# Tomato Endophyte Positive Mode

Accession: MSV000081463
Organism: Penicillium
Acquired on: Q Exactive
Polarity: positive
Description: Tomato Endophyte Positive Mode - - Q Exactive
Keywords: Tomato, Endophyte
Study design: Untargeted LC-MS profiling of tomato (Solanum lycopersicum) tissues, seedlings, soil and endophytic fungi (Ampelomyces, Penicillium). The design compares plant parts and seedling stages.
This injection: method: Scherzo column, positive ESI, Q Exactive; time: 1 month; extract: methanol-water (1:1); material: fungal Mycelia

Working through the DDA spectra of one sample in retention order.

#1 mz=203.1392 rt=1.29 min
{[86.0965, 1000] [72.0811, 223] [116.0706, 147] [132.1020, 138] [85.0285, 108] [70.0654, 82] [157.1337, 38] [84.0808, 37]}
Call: Likely formula C9H18N2O3 ([M+H]+, ion C9H19N2O3+). Confidence 0.96.
Ranked candidates for C9H18N2O3 [M+H]+: Ala-Ile, CCC(C)C(NC(=O)C(C)N)C(=O)O: 13%; Ala-Leu, CC(C)CC(NC(=O)C(C)N)C(=O)O: 4%; not listed: 83%
Peak assignments: 70.0654 = C4H8N+; 72.0811 = C4H10N+; 85.0285 = C4H5O2+; 86.0965 = C5H12N+; 116.0706 = C5H10NO2+ loss of C4H9NO; 132.1020 = C6H14NO2+ loss of C3H5NO

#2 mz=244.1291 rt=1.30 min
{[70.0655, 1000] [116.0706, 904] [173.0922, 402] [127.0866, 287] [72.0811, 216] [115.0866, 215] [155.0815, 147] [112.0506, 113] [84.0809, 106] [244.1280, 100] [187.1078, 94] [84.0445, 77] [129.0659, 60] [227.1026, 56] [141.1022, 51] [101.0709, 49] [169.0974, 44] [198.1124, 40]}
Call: Likely formula C10H17N3O4 ([M+H]+, ion C10H18N3O4+). Confidence 0.98.
Ranked candidates for C10H17N3O4 [M+H]+: alanylglycyl-proline, CC(N)C(=O)NCC(=O)N1CCCC1C(=O)O: 45%; CC(N)C(=O)NCC(=O)OC(=O)C1CCCN1: 3%; CC(N)C(=O)N(CC(=O)O)C(=O)C1CCCN1: 3%; not listed: 49%
Peak assignments: 70.0655 = C4H8N+; 72.0811 = C4H10N+; 84.0445 = C4H6NO+; 84.0809 = C5H10N+; 101.0709 = C4H9N2O+; 112.0506 = C4H6N3O+; 115.0866 = C5H11N2O+; 116.0706 = C5H10NO2+; 127.0866 = C6H11N2O+; 129.0659 = C5H9N2O2+; 141.1022 = C7H13N2O+; 155.0815 = C7H11N2O2+ loss of C3H7NO2; 169.0974 = C8H13N2O2+ loss of C2H5NO2; 173.0922 = C7H13N2O3+ loss of C3H5NO; 187.1078 = C8H15N2O3+ loss of C2H3NO; 227.1026 = C10H15N2O4+ loss of NH3; 244.1280 = C10H18N3O4+ (precursor)

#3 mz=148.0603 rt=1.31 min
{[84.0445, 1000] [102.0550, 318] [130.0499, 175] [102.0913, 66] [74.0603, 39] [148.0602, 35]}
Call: Composition C5H10NO4+; not identified further. Confidence 1.00.
Peak assignments: 84.0445 = C4H6NO+ loss of CH2O2 + H2O; 102.0550 = C4H8NO2+ loss of CH2O2; 130.0499 = C5H8NO3+ loss of H2O; 148.0602 = C5H10NO4+ (precursor)

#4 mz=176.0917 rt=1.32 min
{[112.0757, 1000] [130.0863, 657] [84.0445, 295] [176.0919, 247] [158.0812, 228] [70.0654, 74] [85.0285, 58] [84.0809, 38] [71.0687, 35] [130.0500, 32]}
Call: C7H13NO4, [M+H]+, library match (level 2). SMILES CCNC(CCC(=O)O)C(=O)O.
Peak assignments: 84.0445 = C4H6NO+ loss of C3H8O3; 84.0809 = C5H10N+ loss of C2H4O4; 85.0285 = C4H5O2+ loss of C3H9NO2; 112.0757 = C6H10NO+ loss of CH2O2 + H2O; 130.0500 = C5H8NO3+ loss of C2H6O; 130.0863 = C6H12NO2+ loss of CH2O2; 158.0812 = C7H12NO3+ loss of H2O; 176.0919 = C7H14NO4+ (precursor)

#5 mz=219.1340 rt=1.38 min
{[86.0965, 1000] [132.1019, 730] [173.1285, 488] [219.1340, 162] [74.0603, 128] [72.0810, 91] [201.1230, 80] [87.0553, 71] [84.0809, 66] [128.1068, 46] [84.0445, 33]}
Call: Level 3: C9H18N2O4 | [M+H]+ | Serylleucine or isomer | CC(C)CC(NC(=O)C(N)CO)C(=O)O.
Peak assignments: 86.0965 = C5H12N+; 87.0553 = C3H7N2O+; 132.1019 = C6H14NO2+ loss of C3H5NO2; 173.1285 = C8H17N2O2+ loss of CH2O2; 201.1230 = C9H17N2O3+ loss of H2O; 219.1340 = C9H19N2O4+ (precursor)

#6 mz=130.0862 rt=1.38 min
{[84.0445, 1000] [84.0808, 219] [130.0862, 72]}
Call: Likely formula C6H11NO2 ([M+H]+, ion C6H12NO2+). Confidence 0.93.
Peak assignments: 84.0445 = C4H6NO+ loss of C2H6O; 84.0808 = C5H10N+ loss of CH2O2; 130.0862 = C6H12NO2+ (precursor)

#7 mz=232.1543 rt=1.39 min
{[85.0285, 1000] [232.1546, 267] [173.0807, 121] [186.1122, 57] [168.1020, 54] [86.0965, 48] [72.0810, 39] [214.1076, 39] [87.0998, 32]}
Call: Lipid: CAR 4:0 (C11H21NO4, [M+H]+).
Peak assignments: 85.0285 = C4H5O2+; 86.0965 = C5H12N+; 168.1020 = C9H14NO2+ loss of C2H8O2; 173.0807 = C8H13O4+ loss of C3H9N; 186.1122 = C9H16NO3+ loss of C2H6O; 232.1546 = C11H22NO4+ (precursor)

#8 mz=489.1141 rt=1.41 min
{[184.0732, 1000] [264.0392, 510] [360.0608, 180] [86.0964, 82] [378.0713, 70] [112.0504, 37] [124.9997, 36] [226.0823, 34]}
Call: [M+H]+ of Citicoline (C14H26N4O11P2); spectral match. C[N+](C)(C)CCOP(=O)(O)OP(=O)([O-])OCC1OC(n2ccc(=N)nc2O)C(O)C1O.
Peak assignments: 86.0964 = C5H12N+; 112.0504 = C4H6N3O+ from *n1ccc(=N)nc1O; 124.9997 = C2H6O4P+; 184.0732 = C5H15NO4P+ phosphocholine head group; 226.0823 = C9H12N3O4+ from *CC1OC(n2ccc(=N)nc2O)C(O)C1O

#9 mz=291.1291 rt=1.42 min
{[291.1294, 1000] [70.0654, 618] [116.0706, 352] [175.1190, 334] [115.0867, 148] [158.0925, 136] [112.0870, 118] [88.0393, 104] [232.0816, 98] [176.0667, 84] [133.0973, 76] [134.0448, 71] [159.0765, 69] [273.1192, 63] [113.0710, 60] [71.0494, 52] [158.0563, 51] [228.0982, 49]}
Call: Likely formula C10H18N4O6 ([M+H]+, ion C10H19N4O6+). Likely class: Carboxylic acids and derivatives. Confidence 0.99.
Ranked candidates for C10H18N4O6 [M+H]+: N=C(N)NCCCC(NC(=O)CC(O)C(=O)O)C(=O)O: 12%; Argininosuccinic acid, N=C(NCCCC(N)C(=O)O)NC(CC(=O)O)C(=O)O: 6%; not listed: 82%
Peak assignments: 70.0654 = C4H8N+; 71.0494 = C4H7O+; 88.0393 = C3H6NO2+; 112.0870 = C5H10N3+; 113.0710 = C5H9N2O+; 115.0867 = C5H11N2O+; 116.0706 = C5H10NO2+; 133.0973 = C5H13N2O2+; 134.0448 = C4H8NO4+; 158.0563 = C5H8N3O3+; 158.0925 = C6H12N3O2+; 159.0765 = C6H11N2O3+; 175.1190 = C6H15N4O2+; 176.0667 = C5H10N3O4+; 228.0982 = C9H14N3O4+ loss of CH5NO2; 232.0816 = C9H14NO6+ loss of CH5N3; 273.1192 = C10H17N4O5+ loss of H2O; 291.1294 = C10H19N4O6+ (precursor)

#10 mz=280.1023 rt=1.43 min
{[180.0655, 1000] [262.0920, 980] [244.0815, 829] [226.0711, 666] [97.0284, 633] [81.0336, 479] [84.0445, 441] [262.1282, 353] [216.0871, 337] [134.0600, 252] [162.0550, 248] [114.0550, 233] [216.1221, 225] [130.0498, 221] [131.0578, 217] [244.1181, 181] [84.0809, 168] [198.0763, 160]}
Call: Likely formula C10H17NO8 ([M+H]+, ion C10H18NO8+). Likely class: Carboxylic acids and derivatives. Confidence 0.98.
Ranked candidates for C10H17NO8 [M+H]+: O=C(O)CCC(NCC1(O)OCC(O)C1O)C(=O)O (in silico): 7%; O=C(O)CCC(NCC(=O)C(O)C(O)CO)C(=O)O (in silico): 4%; NC(CCC(=O)O)C(=O)OCC1OC(O)C(O)C1O: 4%; not listed: 85%
Peak assignments: 81.0336 = C5H5O+; 84.0445 = C4H6NO+; 84.0809 = C5H10N+; 97.0284 = C5H5O2+; 114.0550 = C5H8NO2+; 130.0498 = C5H8NO3+; 134.0600 = C8H8NO+; 162.0550 = C9H8NO2+; 180.0655 = C9H10NO3+; 198.0763 = C9H12NO4+ loss of CH6O4; 216.0871 = C9H14NO5+ loss of CH2O2 + H2O; 226.0711 = C10H12NO5+ loss of 3 H2O; 244.0815 = C10H14NO6+ loss of 2 H2O; 262.0920 = C10H16NO7+ loss of H2O

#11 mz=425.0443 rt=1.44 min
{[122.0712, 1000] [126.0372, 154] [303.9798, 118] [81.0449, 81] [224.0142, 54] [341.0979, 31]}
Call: Composition C12H19N4O7P2S+; not identified further. Confidence 1.00.
Ranked candidates for C12H18N4O7P2S [M+H]+: Thiamine pyrophosphate, Cc1ncc(C[n+]2csc(CCOP(=O)([O-])OP(=O)(O)O)c2C)c(N)n1: 30%; not listed: 70%
Peak assignments: 81.0449 = C4H5N2+; 122.0712 = C6H8N3+; 126.0372 = C6H8NS+

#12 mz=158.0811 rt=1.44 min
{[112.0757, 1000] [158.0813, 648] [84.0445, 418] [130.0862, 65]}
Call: Composition C7H12NO3+; not identified further. Confidence 1.00.
Peak assignments: 84.0445 = C4H6NO+ loss of C3H6O2; 112.0757 = C6H10NO+ loss of CH2O2; 130.0862 = C6H12NO2+ loss of CO; 158.0813 = C7H12NO3+ (precursor)

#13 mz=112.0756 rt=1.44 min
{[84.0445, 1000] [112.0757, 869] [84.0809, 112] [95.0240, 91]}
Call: Composition C6H10NO+; not identified further. Confidence 1.00.
Peak assignments: 84.0445 = C4H6NO+ loss of C2H4; 84.0809 = C5H10N+ loss of CO; 112.0757 = C6H10NO+ (precursor)

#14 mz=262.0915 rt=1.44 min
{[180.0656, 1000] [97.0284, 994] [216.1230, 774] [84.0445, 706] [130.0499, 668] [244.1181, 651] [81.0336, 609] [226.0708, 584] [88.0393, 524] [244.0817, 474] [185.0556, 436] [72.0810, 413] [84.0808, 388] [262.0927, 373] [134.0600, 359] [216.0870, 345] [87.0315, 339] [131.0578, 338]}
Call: Composition C10H16NO7+; not identified further. Confidence 0.94.
Peak assignments: 72.0810 = C4H10N+; 81.0336 = C5H5O+; 84.0445 = C4H6NO+; 84.0808 = C5H10N+; 88.0393 = C3H6NO2+; 97.0284 = C5H5O2+; 130.0499 = C5H8NO3+; 134.0600 = C8H8NO+; 180.0656 = C9H10NO3+ loss of CH6O4; 216.0870 = C9H14NO5+ loss of CH2O2; 226.0708 = C10H12NO5+ loss of 2 H2O; 244.0817 = C10H14NO6+ loss of H2O; 262.0927 = C10H16NO7+ (precursor)

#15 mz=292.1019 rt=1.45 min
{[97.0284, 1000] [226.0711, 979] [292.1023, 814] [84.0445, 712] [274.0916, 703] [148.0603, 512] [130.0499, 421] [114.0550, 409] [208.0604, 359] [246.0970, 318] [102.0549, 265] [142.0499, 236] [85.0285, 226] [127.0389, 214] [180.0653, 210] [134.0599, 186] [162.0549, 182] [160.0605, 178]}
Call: Composition C11H18NO8+; not identified further. Confidence 1.00.
Peak assignments: 84.0445 = C4H6NO+; 85.0285 = C4H5O2+; 97.0284 = C5H5O2+; 102.0549 = C4H8NO2+; 114.0550 = C5H8NO2+; 127.0389 = C6H7O3+; 130.0499 = C5H8NO3+; 134.0599 = C8H8NO+; 142.0499 = C6H8NO3+; 148.0603 = C5H10NO4+; 160.0605 = C6H10NO4+; 162.0549 = C9H8NO2+; 180.0653 = C9H10NO3+; 208.0604 = C10H10NO4+ loss of CH8O4; 226.0711 = C10H12NO5+ loss of CH6O3; 246.0970 = C10H16NO6+ loss of CH2O2; 274.0916 = C11H16NO7+ loss of H2O; 292.1023 = C11H18NO8+ (precursor)

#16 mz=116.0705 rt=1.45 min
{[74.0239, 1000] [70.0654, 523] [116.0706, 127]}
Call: Composition C5H10NO2+; not identified further. Confidence 1.00.
Peak assignments: 70.0654 = C4H8N+ loss of CH2O2; 74.0239 = C2H4NO2+ loss of C3H6; 116.0706 = C5H10NO2+ (precursor)

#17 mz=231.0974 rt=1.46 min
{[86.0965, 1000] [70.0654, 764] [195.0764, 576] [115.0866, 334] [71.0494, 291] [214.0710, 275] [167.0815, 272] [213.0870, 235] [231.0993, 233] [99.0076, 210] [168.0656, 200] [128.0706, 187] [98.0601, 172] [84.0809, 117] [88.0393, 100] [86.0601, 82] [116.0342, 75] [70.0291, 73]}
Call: Likely formula C9H14N2O5 ([M+H]+, ion C9H15N2O5+). Likely class: Carboxylic acids and derivatives. Confidence 0.92.
Ranked candidates for C9H14N2O5 [M+H]+: NCCCC(NC(=O)C=CC(=O)O)C(=O)O (in silico): 22%; not listed: 78%
Peak assignments: 70.0291 = C3H4NO+; 70.0654 = C4H8N+; 71.0494 = C4H7O+; 84.0809 = C5H10N+; 86.0601 = C4H8NO+; 86.0965 = C5H12N+; 88.0393 = C3H6NO2+; 98.0601 = C5H8NO+; 99.0076 = C4H3O3+; 115.0866 = C5H11N2O+; 116.0342 = C4H6NO3+; 128.0706 = C6H10NO2+; 167.0815 = C8H11N2O2+ loss of CH2O2 + H2O; 168.0656 = C8H10NO3+ loss of CH5NO2; 195.0764 = C9H11N2O3+ loss of 2 H2O; 213.0870 = C9H13N2O4+ loss of H2O; 214.0710 = C9H12NO5+ loss of NH3; 231.0993 = C9H15N2O5+ (precursor)

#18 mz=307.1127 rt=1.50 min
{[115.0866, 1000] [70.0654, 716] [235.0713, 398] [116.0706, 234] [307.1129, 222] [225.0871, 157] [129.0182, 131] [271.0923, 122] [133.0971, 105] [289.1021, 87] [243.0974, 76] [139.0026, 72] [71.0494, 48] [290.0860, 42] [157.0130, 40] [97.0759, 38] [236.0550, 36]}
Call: Likely formula C11H18N2O8 ([M+H]+, ion C11H19N2O8+). Confidence 0.98.
Ranked candidates for C11H18N2O8 [M+H]+: NCCCC(NC(=O)CC(O)(CC(=O)O)C(=O)O)C(=O)O (in silico): 12%; delta-Citryl-d-ornithine, NC(CCCNC(=O)CC(O)(CC(=O)O)C(=O)O)C(=O)O: 8%; NCCCC(NC(=O)C(O)(CC(=O)O)CC(=O)O)C(=O)O (in silico): 3%; not listed: 77%
Peak assignments: 70.0654 = C4H8N+; 71.0494 = C4H7O+; 115.0866 = C5H11N2O+; 116.0706 = C5H10NO2+; 129.0182 = C5H5O4+; 133.0971 = C5H13N2O2+; 225.0871 = C10H13N2O4+ loss of CH6O4; 235.0713 = C11H11N2O4+ loss of H8O4; 243.0974 = C10H15N2O5+ loss of CH2O2 + H2O; 271.0923 = C11H15N2O6+ loss of 2 H2O; 289.1021 = C11H17N2O7+ loss of H2O; 290.0860 = C11H16NO8+ loss of NH3; 307.1129 = C11H19N2O8+ (precursor)

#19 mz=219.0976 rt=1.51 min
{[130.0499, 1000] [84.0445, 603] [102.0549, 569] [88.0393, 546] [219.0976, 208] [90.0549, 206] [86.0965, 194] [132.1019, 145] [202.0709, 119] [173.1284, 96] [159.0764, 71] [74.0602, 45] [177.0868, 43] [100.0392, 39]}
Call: Likely formula C8H14N2O5 ([M+H]+, ion C8H15N2O5+). Confidence 0.99.
Ranked candidates for C8H14N2O5 [M+H]+: CC(=O)NC(CNC(C)C(=O)O)C(=O)O (in silico): 8%; Alanine glutamate, CC(N)C(=O)NC(CCC(=O)O)C(=O)O: 6%; CC(=O)NC(COC(=O)C(C)N)C(=O)O (in silico): 4%; not listed: 82%
Peak assignments: 74.0602 = C3H8NO+; 84.0445 = C4H6NO+; 86.0965 = C5H12N+; 88.0393 = C3H6NO2+; 90.0549 = C3H8NO2+; 102.0549 = C4H8NO2+; 130.0499 = C5H8NO3+ loss of C3H7NO2; 132.1019 = C6H14NO2+ loss of C2HNO3; 159.0764 = C6H11N2O3+ loss of C2H4O2; 177.0868 = C6H13N2O4+ loss of C2H2O; 202.0709 = C8H12NO5+ loss of NH3; 219.0976 = C8H15N2O5+ (precursor)

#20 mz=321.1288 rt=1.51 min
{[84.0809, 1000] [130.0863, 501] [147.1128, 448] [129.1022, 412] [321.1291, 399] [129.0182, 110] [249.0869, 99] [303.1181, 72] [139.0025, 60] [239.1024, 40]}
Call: Likely formula C12H20N2O8 ([M+H]+, ion C12H21N2O8+). Confidence 0.98.
Ranked candidates for C12H20N2O8 [M+H]+: NCCCCC(NC(=O)C(O)(CC(=O)O)CC(=O)O)C(=O)O (in silico): 7%; NCCCCC(NC(=O)CC(O)(CC(=O)O)C(=O)O)C(=O)O (in silico): 5%; NC(CCCCNC(=O)C(O)(CC(=O)O)CC(=O)O)C(=O)O: 5%; not listed: 83%
Peak assignments: 84.0809 = C5H10N+; 129.0182 = C5H5O4+; 129.1022 = C6H13N2O+; 130.0863 = C6H12NO2+; 147.1128 = C6H15N2O2+; 239.1024 = C11H15N2O4+ loss of CH6O4; 249.0869 = C12H13N2O4+ loss of H8O4; 303.1181 = C12H19N2O7+ loss of H2O; 321.1291 = C12H21N2O8+ (precursor)

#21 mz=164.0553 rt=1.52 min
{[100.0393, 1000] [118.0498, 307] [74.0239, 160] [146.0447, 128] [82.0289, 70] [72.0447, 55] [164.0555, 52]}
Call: Composition C5H10NO5+; not identified further. Likely class: Carboxylic acids and derivatives. Confidence 1.00.
Peak assignments: 72.0447 = C3H6NO+ loss of C2H4O4; 74.0239 = C2H4NO2+ loss of C3H6O3; 82.0289 = C4H4NO+ loss of CH6O4; 100.0393 = C4H6NO2+ loss of CH2O2 + H2O; 118.0498 = C4H8NO3+ loss of CH2O2; 146.0447 = C5H8NO4+ loss of H2O; 164.0555 = C5H10NO5+ (precursor)

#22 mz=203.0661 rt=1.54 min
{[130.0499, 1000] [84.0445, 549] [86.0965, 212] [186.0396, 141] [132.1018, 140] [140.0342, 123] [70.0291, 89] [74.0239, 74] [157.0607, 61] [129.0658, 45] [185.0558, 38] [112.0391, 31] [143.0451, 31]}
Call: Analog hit: Aceglutamide | CC(=O)NC(CCC(N)=O)C(=O)O | [M+H]+ | delta +13.9793 | +O -H2. (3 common, 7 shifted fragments) So [M+H]+ of C7H10N2O5. Treat the relationship as a lead only.
Peak assignments: 70.0291 = C3H4NO+; 74.0239 = C2H4NO2+; 84.0445 = C4H6NO+; 129.0658 = C5H9N2O2+ loss of C2H2O3; 130.0499 = C5H8NO3+ loss of C2H3NO2; 143.0451 = C5H7N2O3+ loss of C2H4O2; 157.0607 = C6H9N2O3+ loss of CH2O2; 185.0558 = C7H9N2O4+ loss of H2O; 186.0396 = C7H8NO5+ loss of NH3

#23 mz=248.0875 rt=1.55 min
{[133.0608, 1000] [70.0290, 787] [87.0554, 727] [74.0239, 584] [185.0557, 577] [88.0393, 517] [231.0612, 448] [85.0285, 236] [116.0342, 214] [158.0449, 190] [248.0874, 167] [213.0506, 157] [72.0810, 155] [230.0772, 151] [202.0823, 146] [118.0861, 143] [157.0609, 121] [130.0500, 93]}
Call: Composition C8H14N3O6+; not identified further. Likely class: Carboxylic acids and derivatives. Confidence 1.00.
Peak assignments: 70.0290 = C3H4NO+; 72.0810 = C4H10N+; 74.0239 = C2H4NO2+; 85.0285 = C4H5O2+; 87.0554 = C3H7N2O+; 88.0393 = C3H6NO2+; 116.0342 = C4H6NO3+; 118.0861 = C5H12NO2+; 130.0500 = C5H8NO3+; 133.0608 = C4H9N2O3+; 157.0609 = C6H9N2O3+ loss of C2H5NO3; 158.0449 = C6H8NO4+ loss of C2H6N2O2; 185.0557 = C7H9N2O4+ loss of CH5NO2; 202.0823 = C7H12N3O4+ loss of CH2O2; 213.0506 = C8H9N2O5+ loss of H2O + NH3; 230.0772 = C8H12N3O5+ loss of H2O; 231.0612 = C8H11N2O6+ loss of NH3; 248.0874 = C8H14N3O6+ (precursor)

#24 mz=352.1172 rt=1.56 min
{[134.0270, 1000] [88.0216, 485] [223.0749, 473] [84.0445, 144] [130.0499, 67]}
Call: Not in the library, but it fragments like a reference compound (CC(=O)NC(CCSCC(N)C(=O)O)C(=O)O) offset by +87.0320 = +C3H5NO2. 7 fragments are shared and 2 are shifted. That gives C12H21N3O7S ([M+H]+). The link is tentative.
Peak assignments: 84.0445 = C4H6NO+; 88.0216 = C3H6NS+; 130.0499 = C5H8NO3+; 134.0270 = C4H8NO2S+; 223.0749 = C7H15N2O4S+

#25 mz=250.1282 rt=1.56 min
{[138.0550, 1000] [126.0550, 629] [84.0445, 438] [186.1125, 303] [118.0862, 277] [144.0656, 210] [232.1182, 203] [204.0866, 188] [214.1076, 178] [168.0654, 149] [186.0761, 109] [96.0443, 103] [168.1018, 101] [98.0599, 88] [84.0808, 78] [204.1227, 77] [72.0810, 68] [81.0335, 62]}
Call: Likely formula C10H19NO6 ([M+H]+, ion C10H20NO6+). Likely class: Organooxygen compounds. Confidence 0.98.
Peak assignments: 72.0810 = C4H10N+; 81.0335 = C5H5O+; 84.0445 = C4H6NO+; 84.0808 = C5H10N+; 96.0443 = C5H6NO+; 98.0599 = C5H8NO+; 118.0862 = C5H12NO2+; 126.0550 = C6H8NO2+; 138.0550 = C7H8NO2+; 144.0656 = C6H10NO3+; 168.0654 = C8H10NO3+ loss of C2H10O3; 168.1018 = C9H14NO2+ loss of CH6O4; 186.0761 = C8H12NO4+ loss of C2H8O2; 186.1125 = C9H16NO3+ loss of CH2O2 + H2O; 204.0866 = C8H14NO5+ loss of C2H6O; 204.1227 = C9H18NO4+ loss of CH2O2; 214.1076 = C10H16NO4+ loss of 2 H2O; 232.1182 = C10H18NO5+ loss of H2O

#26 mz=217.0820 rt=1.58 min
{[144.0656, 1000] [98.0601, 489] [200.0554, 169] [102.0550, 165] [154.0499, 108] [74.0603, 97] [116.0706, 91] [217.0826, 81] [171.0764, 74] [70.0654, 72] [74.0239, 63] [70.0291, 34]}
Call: Composition C8H13N2O5+; not identified further. Confidence 0.99.
Ranked candidates for C8H14N2O6 [M+H-H2O]+: beta-aspartyl-threonine, CC(O)C(NC(=O)CC(N)C(=O)O)C(=O)O: 28%; not listed: 72%
Peak assignments: 70.0654 = C4H8N+; 74.0239 = C2H4NO2+; 74.0603 = C3H8NO+; 98.0601 = C5H8NO+; 102.0550 = C4H8NO2+; 116.0706 = C5H10NO2+; 144.0656 = C6H10NO3+ loss of C2H3NO2; 154.0499 = C7H8NO3+ loss of CH5NO2; 171.0764 = C7H11N2O3+ loss of CH2O2; 200.0554 = C8H10NO5+ loss of NH3; 217.0826 = C8H13N2O5+ (precursor)

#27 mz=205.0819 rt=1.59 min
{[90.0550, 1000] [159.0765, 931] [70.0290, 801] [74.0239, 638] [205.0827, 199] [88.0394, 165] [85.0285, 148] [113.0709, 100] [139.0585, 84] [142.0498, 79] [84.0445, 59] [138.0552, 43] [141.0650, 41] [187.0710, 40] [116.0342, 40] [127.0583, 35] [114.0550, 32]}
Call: Likely formula C7H12N2O5 ([M+H]+, ion C7H13N2O5+). Confidence 0.96.
Ranked candidates for C7H12N2O5 [M+H]+: beta-aspartyl-alanine, CC(NC(=O)CC(N)C(=O)O)C(=O)O: 38%; aspartylalanine, CC(NC(=O)C(N)CC(=O)O)C(=O)O: 14%; Ala-asp, CC(N)C(=O)NC(CC(=O)O)C(=O)O: 3%; not listed: 45%
Peak assignments: 70.0290 = C3H4NO+; 74.0239 = C2H4NO2+; 84.0445 = C4H6NO+; 85.0285 = C4H5O2+; 88.0394 = C3H6NO2+; 90.0550 = C3H8NO2+; 113.0709 = C5H9N2O+ loss of C2H4O4; 141.0650 = C6H9N2O2+ loss of CH2O2 + H2O; 142.0498 = C6H8NO3+ loss of CH5NO2; 159.0765 = C6H11N2O3+ loss of CH2O2; 205.0827 = C7H13N2O5+ (precursor)

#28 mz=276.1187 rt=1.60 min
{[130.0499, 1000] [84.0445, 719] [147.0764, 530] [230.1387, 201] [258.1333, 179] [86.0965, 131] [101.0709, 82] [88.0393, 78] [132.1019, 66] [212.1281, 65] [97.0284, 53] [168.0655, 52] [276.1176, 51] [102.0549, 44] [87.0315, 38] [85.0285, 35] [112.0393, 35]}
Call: Composition C10H18N3O6+; not identified further. Confidence 1.00.
Peak assignments: 84.0445 = C4H6NO+; 86.0965 = C5H12N+; 88.0393 = C3H6NO2+; 97.0284 = C5H5O2+; 101.0709 = C4H9N2O+; 102.0549 = C4H8NO2+; 130.0499 = C5H8NO3+; 132.1019 = C6H14NO2+; 147.0764 = C5H11N2O3+; 168.0655 = C8H10NO3+; 276.1176 = C10H18N3O6+ (precursor)

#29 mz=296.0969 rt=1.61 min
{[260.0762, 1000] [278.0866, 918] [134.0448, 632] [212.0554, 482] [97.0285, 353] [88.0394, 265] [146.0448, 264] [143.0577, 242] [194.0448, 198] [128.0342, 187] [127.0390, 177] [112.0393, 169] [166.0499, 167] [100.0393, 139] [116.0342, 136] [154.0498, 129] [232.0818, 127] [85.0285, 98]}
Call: Likely formula C10H17NO9 ([M+H]+, ion C10H18NO9+). Confidence 1.00.
Ranked candidates for C10H17NO9 [M+H]+: O=C(O)CC(NCC(=O)C(O)C(O)C(O)CO)C(=O)O: 27%; O=C(O)CC(NCC1(O)OC(CO)C(O)C1O)C(=O)O: 6%; not listed: 67%
Peak assignments: 85.0285 = C4H5O2+; 88.0394 = C3H6NO2+; 97.0285 = C5H5O2+; 100.0393 = C4H6NO2+; 112.0393 = C5H6NO2+; 116.0342 = C4H6NO3+; 127.0390 = C6H7O3+; 128.0342 = C5H6NO3+; 134.0448 = C4H8NO4+; 146.0448 = C5H8NO4+; 154.0498 = C7H8NO3+; 166.0499 = C8H8NO3+; 194.0448 = C9H8NO4+; 212.0554 = C9H10NO5+ loss of CH8O4; 232.0818 = C9H14NO6+ loss of CH2O2 + H2O; 260.0762 = C10H14NO7+ loss of 2 H2O; 278.0866 = C10H16NO8+ loss of H2O
